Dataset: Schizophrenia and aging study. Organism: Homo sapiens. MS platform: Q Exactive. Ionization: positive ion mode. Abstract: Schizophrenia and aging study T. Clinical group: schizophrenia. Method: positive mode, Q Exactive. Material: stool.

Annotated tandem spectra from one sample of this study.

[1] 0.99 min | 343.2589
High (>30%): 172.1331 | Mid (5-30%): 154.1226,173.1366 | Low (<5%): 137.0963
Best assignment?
Composition C18H35N2O4+; not identified further. Class: Carboxylic acids and derivatives. Confidence 1.00.
Peak assignments: 137.0963 C9H13O+; 154.1226 C9H16NO+; 172.1331 C9H18NO2+

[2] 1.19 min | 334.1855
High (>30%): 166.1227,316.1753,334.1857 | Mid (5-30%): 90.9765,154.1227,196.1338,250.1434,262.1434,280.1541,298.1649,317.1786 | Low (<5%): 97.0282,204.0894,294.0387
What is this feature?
Ion C15H28NO7+, likely [M+H]+ of C15H27NO7; structure open. Confidence 0.91.
Peak assignments: 154.1227 C9H16NO+; 166.1227 C10H16NO+; 196.1338 C11H18NO2+; 250.1434 C14H20NO3+ loss of CH8O4; 262.1434 C15H20NO3+ loss of H8O4; 280.1541 C15H22NO4+ loss of 3 H2O; 298.1649 C15H24NO5+ loss of 2 H2O; 316.1753 C15H26NO6+ loss of H2O; 334.1857 C15H28NO7+ (precursor)

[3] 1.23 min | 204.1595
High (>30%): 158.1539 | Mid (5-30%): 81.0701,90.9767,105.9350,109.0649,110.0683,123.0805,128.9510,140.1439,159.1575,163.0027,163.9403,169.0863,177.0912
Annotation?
Composition C10H22NO3+; not identified further. Class: Carboxylic acids and derivatives. Confidence 0.97.
Candidates for C10H21NO3 [M+H]+, with the chance of each: 7% 3-amino-2-hydroxydecanoic acid, CCCCCCCC(N)C(O)C(=O)O; 3% NC(CCCCCCCCO)C(=O)O (in silico); 90% not listed
Peak assignments: 81.0701 C6H9+; 109.0649 C7H9O+ loss of C3H13NO2; 123.0805 C8H11O+ loss of C2H11NO2; 140.1439 C9H18N+ loss of CH2O2 + H2O; 158.1539 C9H20NO+ loss of CH2O2
